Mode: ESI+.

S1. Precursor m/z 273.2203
strong (>30%): 111.0813 [C7H11O+] 159.1160 [C12H15+] 201.1633 [C15H21+ (C4H8O lost)] 258.1964 273.2200 [C19H29O+ precursor]
medium (5-30%): 119.0837 [C9H11+] 145.1015 [C11H13+] 149.0938 163.1092 215.1443 [C15H19O+ (C4H10 lost)]
Assignment: Composition C19H29O+; not identified further. Retention 7.0 min.

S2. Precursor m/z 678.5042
strong (>30%): 537.4858 [C34H65O4+] 538.4904
medium (5-30%): 109.1006 [C8H13+] 268.2631 [C17H34NO+] 539.4930
weak (<5%): 111.1175 [C8H15+] 151.1489 [C11H19+] 239.2360 282.2753 299.2572 [C18H35O3+]
Assignment: Level 3: PE 31:0 | C36H72NO8P | [M+H]+. Retention 7.0 min.

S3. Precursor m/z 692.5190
strong (>30%): 549.4863 551.4999 [C35H67O4+] 552.5038
medium (5-30%): 95.0853 [C7H11+] 97.1008 [C7H13+] 109.1015 [C8H13+] 111.1178 [C8H15+] 299.2526 550.4915 [C31H69NO4P+] 553.5094
Assignment: PE 32:0, C37H74NO8P, [M+H]+; phosphatidylethanolamine by its class-specific fragments. Retention 7.1 min.

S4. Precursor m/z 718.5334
strong (>30%): 577.5186 [C37H69O4+] 578.5187
medium (5-30%): 149.1333 [C11H17+] 151.1497 [C11H19+] 184.0730 [C5H15NO4P+] 265.2487 308.2940 [C20H38NO+] 327.2265 537.4835 579.5174 [C33H72O5P+]
Assignment: Composition C39H77NO8P+; not identified further. Class: Glycerophospholipids. Retention 7.1 min.

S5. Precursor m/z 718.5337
strong (>30%): 184.0734 [C5H15NO4P+] 577.5162 [C37H69O4+] 578.5212
medium (5-30%): 123.1157 [C9H15+] 165.1640 [C12H21+] 247.2418 [C18H31+] 313.2739 [C19H37O3+] 327.2278 [C15H36O5P+] 575.4999 579.5265
Assignment: Composition C39H77NO8P+; not identified further. Class: Glycerophospholipids. Retention 7.1 min.

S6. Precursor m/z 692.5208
strong (>30%): 549.4856 551.5008 [C35H67O4+] 552.5054
medium (5-30%): 109.1001 [C8H13+] 123.1161 [C9H15+] 137.1313 [C10H17+] 268.2637 [C17H34NO+] 282.2740 550.4916 553.5075
Assignment: Composition C37H75NO8P+; not identified further. Class: Glycerophospholipids. Retention 7.3 min.

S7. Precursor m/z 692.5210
strong (>30%): 549.4838 551.5018 [C35H67O4+] 552.5064
medium (5-30%): 95.0847 [C7H11+] 109.1006 [C8H13+] 123.1179 [C9H15+] 268.2642 [C17H34NO+] 282.2710 550.4887 553.5135
Assignment: Composition C37H75NO8P+; not identified further. Class: Glycerophospholipids. Retention 7.3 min.

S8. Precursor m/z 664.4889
strong (>30%): 523.4736 [C33H63O4+] 622.0239
medium (5-30%): 285.2343 333.0039 524.4734 540.0007 552.3857 558.0085 623.0200 623.0680
Assignment: PE 30:0, C35H70NO8P, [M+H]+; phosphatidylethanolamine by its class-specific fragments. Retention 7.3 min.

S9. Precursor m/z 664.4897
strong (>30%): 523.4719 [C33H63O4+] 622.0278
medium (5-30%): 165.1616 243.2307 [C15H31O2+] 299.2571 [C18H35O3+] 331.9529 477.9933 524.4753 540.0223 558.0323
Assignment: [M+H]+ of PE 30:0, C35H70NO8P (rule-based lipid annotation). Sum composition; the individual chains are not resolved. Retention 7.4 min.

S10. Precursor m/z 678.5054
strong (>30%): 537.4860 [C34H65O4+] 538.4866
medium (5-30%): 92.0612 95.0827 109.1034 123.1169 [C9H15+] 268.2643 [C17H34NO+] 509.4471 539.4871 577.4972 [C33H70O5P+]
Assignment: PE 31:0, C36H72NO8P, [M+H]+; phosphatidylethanolamine by its class-specific fragments. Retention 7.6 min.

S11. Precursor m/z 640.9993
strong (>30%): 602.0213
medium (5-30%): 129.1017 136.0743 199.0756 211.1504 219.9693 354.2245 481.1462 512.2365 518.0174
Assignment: Unknown. Retention 8.3 min.

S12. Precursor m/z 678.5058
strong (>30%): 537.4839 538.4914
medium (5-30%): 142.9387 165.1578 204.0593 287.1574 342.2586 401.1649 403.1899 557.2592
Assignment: Lipid: PE 31:0 (C36H72NO8P, [M+H]+). Retention 10.3 min.

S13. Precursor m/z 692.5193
strong (>30%): 523.4691 551.5008 [C35H67O4+]
medium (5-30%): 95.0855 [C7H11+] 109.1025 [C8H13+] 299.2563 [C18H35O3+] 365.1335 524.4778 [C36H62NO+] 549.4836 552.5027 553.5115
Assignment: Lipid: PE 32:0 (C37H74NO8P, [M+H]+). Retention 10.5 min.

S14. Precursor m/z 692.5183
strong (>30%): 523.4694 551.5009 [C35H67O4+] 552.5065
medium (5-30%): 95.0852 [C7H11+] 97.1001 [C7H13+] 239.2363 [C16H31O+] 299.2527 524.4724 549.4871 [C35H65O4+] 553.5081
Assignment: Level 3: PE 32:0 | C37H74NO8P | [M+H]+. Retention 10.6 min.

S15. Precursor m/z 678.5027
strong (>30%): 537.4855 [C34H65O4+] 538.4870
medium (5-30%): 111.1178 [C8H15+] 123.1171 [C9H15+] 239.2396 [C16H31O+] 268.2589 299.2612 321.2354 323.2531 539.4897
Assignment: phosphatidylethanolamine; PE 31:0; C36H72NO8P; [M+H]+. Retention 10.6 min.

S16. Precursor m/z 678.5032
strong (>30%): 537.4866 [C34H65O4+]
medium (5-30%): 109.0989 123.1147 239.2366 [C16H31O+] 282.2788 [C18H36NO+] 343.2239 381.3304 538.4887 539.4907
weak (<5%): 95.0844 [C7H11+]
Assignment: [M+H]+ of PE 31:0, C36H72NO8P (rule-based lipid annotation). Retention 10.6 min.

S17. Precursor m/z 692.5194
strong (>30%): 551.5001 [C35H67O4+] 552.5054
medium (5-30%): 95.0855 [C7H11+] 123.1152 [C9H15+] 239.2357 [C16H31O+] 282.2752 523.4703 549.4854 550.4888 553.5082
Assignment: [M+H]+ of PE 32:0, C37H74NO8P (rule-based lipid annotation). Retention 10.9 min.

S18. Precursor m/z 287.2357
strong (>30%): 135.0803 [C9H11O+] 147.1162 [C11H15+] 287.2367 [C20H31O+ precursor]
medium (5-30%): 105.0694 [C8H9+] 107.0853 [C8H11+] 109.1038 145.1008 [C11H13+] 171.1155 [C13H15+] 269.2261 [C20H29+ (H2O lost)] 285.2238
Assignment: Composition C20H31O+; not identified further. Retention 11.0 min.

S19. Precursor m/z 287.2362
strong (>30%): 135.0793 [C9H11O+] 287.2356 [C20H31O+ precursor]
medium (5-30%): 105.0708 [C8H9+] 119.0856 [C9H11+] 123.1133 147.1165 [C11H15+] 157.1018 [C12H13+] 161.1317 [C12H17+] 191.1476 201.1589
Assignment: Composition C20H31O+; not identified further. Retention 11.1 min.

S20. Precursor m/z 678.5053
strong (>30%): 537.4843 [C34H65O4+] 538.4860
medium (5-30%): 95.0830 109.1018 [C8H13+] 268.2616 [C17H34NO+] 282.2822 [C18H36NO+] 299.2544 313.2769 351.2503 [C21H35O4+] 539.4891
Assignment: [M+H]+ of PE 31:0, C36H72NO8P (rule-based lipid annotation). Sum composition; the individual chains are not resolved. Retention 11.1 min.

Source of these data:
Acquired on: maXis
Run details: run type: blank
Title: Cave Bacteria Metabolic Profiling
MassIVE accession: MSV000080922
